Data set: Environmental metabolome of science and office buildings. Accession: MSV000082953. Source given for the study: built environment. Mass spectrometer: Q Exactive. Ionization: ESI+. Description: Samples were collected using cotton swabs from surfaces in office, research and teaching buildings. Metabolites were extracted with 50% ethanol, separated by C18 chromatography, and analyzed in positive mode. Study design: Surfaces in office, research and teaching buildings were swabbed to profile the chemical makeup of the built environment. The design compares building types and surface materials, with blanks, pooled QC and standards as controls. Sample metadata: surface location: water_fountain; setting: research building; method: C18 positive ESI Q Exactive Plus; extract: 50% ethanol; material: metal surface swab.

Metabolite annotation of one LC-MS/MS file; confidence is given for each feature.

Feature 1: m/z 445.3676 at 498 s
{"mzs": [71.0856, 81.0699, 95.0855, 109.1011, 191.1065, 287.2003, 409.3457, 427.3568, 428.3609, 445.3686], "intensities": [14, 16, 19, 16, 31, 21, 20, 100, 17, 19], "label": ["C5H11+", "C6H9+", "C7H11+", "C8H13+", "C12H15O2+", "C19H27O2+", "C29H45O+", "C29H47O2+", "", "C29H49O3+ precursor"]}
ID: Likely formula C29H48O3 ([M+H]+, ion C29H49O3+). Likely class: Steroids and steroid derivatives.

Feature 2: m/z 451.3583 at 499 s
{"mzs": [57.0701, 81.0698, 83.0855, 89.0596, 95.0855, 107.0854, 109.1012, 121.1010, 123.1166, 135.1165], "intensities": [54, 84, 45, 74, 100, 71, 96, 58, 46, 51], "label": ["C4H9+", "C6H9+", "C6H11+", "", "C7H11+", "C8H11+", "C8H13+", "", "C9H15+", "C10H15+"]}
ID: Precursor ion composition C31H47O2+; no structure assigned.

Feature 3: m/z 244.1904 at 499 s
{"mzs": [81.0698, 83.0855, 95.0854, 97.1011, 107.0854, 163.1480, 180.1743, 181.1585, 209.1535, 226.1799], "intensities": [27, 23, 21, 23, 18, 35, 18, 21, 22, 100], "label": ["C6H9+", "C6H11+", "C7H11+", "C7H13+", "C8H11+", "C12H19+", "C12H22N+", "C12H21O+", "C13H21O2+", "C13H24NO2+"]}
ID: The ion is C13H26NO3+. Likely class: Fatty Acyls.

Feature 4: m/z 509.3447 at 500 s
{"mzs": [57.0702, 71.0856, 81.0698, 89.0597, 95.0854, 109.1011, 197.0784, 283.2628, 313.2733, 509.3435], "intensities": [4, 4, 4, 5, 4, 3, 14, 15, 5, 100], "label": ["C4H9+", "C5H11+", "C6H9+", "", "C7H11+", "C8H13+", "C8H14NaO4+", "C18H35O2+", "C19H37O3+", "C27H50NaO7+ precursor"]}
ID: Likely formula C27H50O7 ([M+Na]+, ion C27H50NaO7+).

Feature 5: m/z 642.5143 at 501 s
{"mzs": [57.0701, 71.0855, 73.0648, 85.1011, 87.0440, 89.0596, 97.1011, 133.0858, 177.1120, 625.4914], "intensities": [25, 29, 8, 19, 8, 100, 8, 58, 22, 8], "label": ["C4H9+", "C5H11+", "C4H9O+", "C6H13+", "C4H7O2+", "C4H9O2+", "C7H13+", "C6H13O3+", "C8H17O4+", ""]}
ID: The ion is C33H72NO10+. Likely class: Organooxygen compounds.

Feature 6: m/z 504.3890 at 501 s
{"mzs": [57.0702, 71.0855, 83.0854, 95.0855, 111.0803, 175.0965, 213.1120, 231.1224, 313.2735, 469.3520], "intensities": [20, 20, 32, 19, 18, 37, 60, 56, 100, 56], "label": ["C4H9+", "C5H11+", "C6H11+", "C7H11+", "C7H11O+", "C8H15O4+", "C11H17O4+", "C11H19O5+", "C19H37O3+", "C27H49O6+"]}
ID: Likely formula C27H50O7 ([M+NH4]+, ion C27H54NO7+). Likely class: Glycerolipids.

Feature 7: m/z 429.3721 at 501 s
{"mzs": [57.0702, 69.0700, 71.0856, 81.0699, 95.0854, 107.0854, 109.1011, 393.3516, 411.3630, 429.3721], "intensities": [22, 21, 24, 34, 42, 22, 25, 43, 73, 100], "label": ["C4H9+", "C5H9+", "C5H11+", "C6H9+", "C7H11+", "C8H11+", "C8H13+", "C29H45+", "C29H47O+", "C29H49O2+ precursor"]}
ID: Likely formula C29H48O2 ([M+H]+, ion C29H49O2+). Likely class: Steroids and steroid derivatives.
Candidates for C29H48O2 [M+H]+, with the chance of each: CCC(CCC(C)C1CCC2C3C(=O)C=C4CC(O)CCC4(C)C3CCC12C)C(C)C (12%) | 6alpha-hydroxystigmast-4-en-3-one, CCC(CCC(C)C1CCC2C3CC(O)C4=CC(=O)CCC4(C)C3CCC12C)C(C)C (10%) | CCC(CCC(C)C1CCC2C3C(C=O)=C4CC(O)CCC4(C)C3CCC12C)C(C)C (5%) | not listed (73%)

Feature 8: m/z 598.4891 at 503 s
{"mzs": [57.0701, 71.0855, 73.0648, 85.1011, 89.0596, 130.0861, 133.0858, 177.1119, 371.2262, 581.4619], "intensities": [25, 28, 7, 18, 100, 8, 56, 21, 7, 12], "label": ["C4H9+", "C5H11+", "C4H9O+", "C6H13+", "", "", "", "", "C16H35O9+", "C31H65O9+"]}
ID: The ion is C31H68NO9+. Likely class: Organooxygen compounds.
